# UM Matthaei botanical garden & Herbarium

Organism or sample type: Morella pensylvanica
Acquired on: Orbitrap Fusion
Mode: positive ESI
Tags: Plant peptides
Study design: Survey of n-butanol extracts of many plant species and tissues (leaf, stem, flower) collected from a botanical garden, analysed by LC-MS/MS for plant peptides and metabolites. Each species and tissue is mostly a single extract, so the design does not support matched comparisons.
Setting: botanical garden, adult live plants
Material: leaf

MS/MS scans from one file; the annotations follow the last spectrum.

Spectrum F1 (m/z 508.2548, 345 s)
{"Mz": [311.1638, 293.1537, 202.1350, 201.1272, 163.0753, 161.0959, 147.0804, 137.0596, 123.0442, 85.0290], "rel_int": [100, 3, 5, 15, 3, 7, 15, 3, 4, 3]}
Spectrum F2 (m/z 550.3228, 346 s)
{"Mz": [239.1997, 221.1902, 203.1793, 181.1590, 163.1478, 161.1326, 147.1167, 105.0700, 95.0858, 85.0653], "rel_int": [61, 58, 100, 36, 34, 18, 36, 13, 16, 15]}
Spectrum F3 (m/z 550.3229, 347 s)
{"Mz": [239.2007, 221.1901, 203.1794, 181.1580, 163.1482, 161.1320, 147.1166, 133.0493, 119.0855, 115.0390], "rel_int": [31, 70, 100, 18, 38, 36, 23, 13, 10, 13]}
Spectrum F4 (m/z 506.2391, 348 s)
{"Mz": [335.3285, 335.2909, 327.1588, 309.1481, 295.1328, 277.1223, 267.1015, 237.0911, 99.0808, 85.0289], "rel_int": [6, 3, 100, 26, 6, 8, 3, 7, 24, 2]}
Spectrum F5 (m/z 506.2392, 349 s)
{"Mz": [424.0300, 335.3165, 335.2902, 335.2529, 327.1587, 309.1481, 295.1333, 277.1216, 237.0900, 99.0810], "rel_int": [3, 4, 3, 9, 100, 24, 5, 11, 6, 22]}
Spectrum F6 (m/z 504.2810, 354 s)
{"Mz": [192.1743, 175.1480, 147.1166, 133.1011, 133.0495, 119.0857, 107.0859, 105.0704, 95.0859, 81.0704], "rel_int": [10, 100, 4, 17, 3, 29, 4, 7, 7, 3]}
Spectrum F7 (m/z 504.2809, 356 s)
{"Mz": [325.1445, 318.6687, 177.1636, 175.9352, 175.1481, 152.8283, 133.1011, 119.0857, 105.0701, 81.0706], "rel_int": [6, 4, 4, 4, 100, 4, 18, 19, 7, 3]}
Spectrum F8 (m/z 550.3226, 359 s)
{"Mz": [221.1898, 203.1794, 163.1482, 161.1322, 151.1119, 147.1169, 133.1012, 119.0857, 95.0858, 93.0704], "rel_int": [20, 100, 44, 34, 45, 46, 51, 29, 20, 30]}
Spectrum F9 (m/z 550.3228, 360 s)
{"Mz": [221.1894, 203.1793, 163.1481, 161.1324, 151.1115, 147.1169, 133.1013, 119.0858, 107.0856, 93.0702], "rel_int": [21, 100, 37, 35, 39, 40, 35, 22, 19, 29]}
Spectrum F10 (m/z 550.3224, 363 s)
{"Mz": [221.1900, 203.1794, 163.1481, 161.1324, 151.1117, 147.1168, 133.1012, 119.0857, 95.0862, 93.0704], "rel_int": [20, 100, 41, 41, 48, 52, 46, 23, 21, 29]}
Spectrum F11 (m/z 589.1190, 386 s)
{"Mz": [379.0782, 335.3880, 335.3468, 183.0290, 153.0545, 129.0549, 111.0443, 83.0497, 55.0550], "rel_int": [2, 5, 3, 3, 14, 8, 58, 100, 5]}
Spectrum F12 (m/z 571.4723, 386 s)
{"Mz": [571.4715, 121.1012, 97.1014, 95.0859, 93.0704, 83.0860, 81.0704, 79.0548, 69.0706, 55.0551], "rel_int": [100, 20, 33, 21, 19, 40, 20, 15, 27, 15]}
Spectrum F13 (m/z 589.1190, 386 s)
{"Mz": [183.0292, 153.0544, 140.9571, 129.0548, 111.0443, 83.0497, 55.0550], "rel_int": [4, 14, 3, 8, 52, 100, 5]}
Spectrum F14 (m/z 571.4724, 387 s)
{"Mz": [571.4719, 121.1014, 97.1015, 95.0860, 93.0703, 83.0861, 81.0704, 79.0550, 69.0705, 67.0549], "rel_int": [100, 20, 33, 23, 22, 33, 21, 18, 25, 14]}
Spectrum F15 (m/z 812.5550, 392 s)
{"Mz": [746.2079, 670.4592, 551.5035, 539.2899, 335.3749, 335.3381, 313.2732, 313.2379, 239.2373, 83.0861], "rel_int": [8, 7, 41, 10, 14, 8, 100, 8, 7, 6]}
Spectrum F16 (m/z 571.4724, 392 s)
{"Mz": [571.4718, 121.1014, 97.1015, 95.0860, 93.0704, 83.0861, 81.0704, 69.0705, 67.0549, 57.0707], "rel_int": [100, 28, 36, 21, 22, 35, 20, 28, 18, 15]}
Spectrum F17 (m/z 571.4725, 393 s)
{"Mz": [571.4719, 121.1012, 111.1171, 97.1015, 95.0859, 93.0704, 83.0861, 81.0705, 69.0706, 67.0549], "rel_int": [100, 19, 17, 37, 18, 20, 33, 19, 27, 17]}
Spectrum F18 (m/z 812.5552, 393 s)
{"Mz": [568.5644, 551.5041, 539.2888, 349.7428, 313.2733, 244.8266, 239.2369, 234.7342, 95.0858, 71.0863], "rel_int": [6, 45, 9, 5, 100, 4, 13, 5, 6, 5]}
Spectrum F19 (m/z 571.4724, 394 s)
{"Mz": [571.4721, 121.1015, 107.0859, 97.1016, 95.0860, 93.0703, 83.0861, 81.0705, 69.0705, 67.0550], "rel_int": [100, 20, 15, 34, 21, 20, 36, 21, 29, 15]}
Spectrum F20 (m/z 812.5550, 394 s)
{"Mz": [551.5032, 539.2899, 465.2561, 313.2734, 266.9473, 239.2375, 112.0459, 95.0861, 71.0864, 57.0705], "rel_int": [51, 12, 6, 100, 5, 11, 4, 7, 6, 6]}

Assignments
F1 (508.2548): Fragment formulas: 311.1638 C20H23O3+, 147.0804 C10H11O+. C26H38NO9+; most likely C26H34O9 as [M+NH4]+. No structure assigned. Class: Lignan glycosides.
F2 (550.3228): Main product ions: 239.1997 C15H27O2+, 221.1902 C15H25O+, 203.1793 C15H23+, 181.1590 C12H21O+. C26H48NO11+; most likely C26H44O11 as [M+NH4]+. No structure assigned. Class: Prenol lipids.
F3 (550.3229): C26H48NO11+; most likely C26H44O11 as [M+NH4]+. No structure assigned.
F4 (506.2391): Peaks explained: 327.1588 C20H23O4+, 309.1481 C20H21O3+, 99.0808 C6H11O+. C26H36NO9+; most likely C26H32O9 as [M+NH4]+. No structure assigned.
F5 (506.2392): C26H36NO9+; most likely C26H32O9 as [M+NH4]+. No structure assigned.
F6 (504.2810): Peaks explained: 175.1480 C13H19+, 133.1011 C10H13+, 119.0857 C9H11+. C24H42NO10+; most likely C24H38O10 as [M+NH4]+. No structure assigned.
F7 (504.2809): C24H42NO10+; most likely C24H38O10 as [M+NH4]+. No structure assigned.
F8 (550.3226): Ion formula C26H48NO11+; adduct and structure open. Class: Prenol lipids.
F9 (550.3228): Peaks explained: 203.1793 C15H23+, 163.1481 C12H19+, 161.1324 C12H17+, 151.1115 C10H15O+, 147.1169 C11H15+, 133.1013 C10H13+. C26H48NO11+; most likely C26H44O11 as [M+NH4]+. No structure assigned. Class: Prenol lipids.
F10 (550.3224): Fragments: 203.1794 C15H23+, 151.1117 C10H15O+, 147.1168 C11H15+, 133.1012 C10H13+. C26H48NO11+; most likely C26H44O11 as [M+NH4]+. No structure assigned. Class: Prenol lipids.
F11 (589.1190): Assigned ions: 153.0545 C8H9O3+, 129.0549 C6H9O3+, 111.0443 C6H7O2+, 83.0497 C5H7O+. Tentative composition C27H25O15+.
F12 (571.4723): Ion formula C37H63O4+; adduct and structure open. Class: Glycerolipids.
F13 (589.1190): Tentative composition C27H25O15+.
F14 (571.4724): Main product ions: 97.1015 C7H13+, 83.0861 C6H11+. Ion formula C37H63O4+; adduct and structure open. Class: Glycerolipids.
F15 (812.5550): Level 3: SQDG 16:0_16:0 | C41H78O12S | [M+NH4]+.
F16 (571.4724): Ion formula C37H63O4+; adduct and structure open. Class: Glycerolipids.
F17 (571.4725): Ion formula C37H63O4+; adduct and structure open.
F18 (812.5552): Peaks explained: 551.5041 C35H67O4+, 313.2733 C19H37O3+, 239.2369 C16H31O+. Lipid: SQDG 16:0_16:0 (C41H78O12S, [M+NH4]+).
F19 (571.4724): Fragment formulas: 97.1016 C7H13+, 95.0860 C7H11+, 83.0861 C6H11+, 69.0705 C5H9+. Ion formula C37H63O4+; adduct and structure open. Class: Glycerolipids.
F20 (812.5550): Head-group and chain ions give sulfoquinovosyldiacylglycerol: SQDG 16:0_16:0, C41H78O12S, [M+NH4]+.
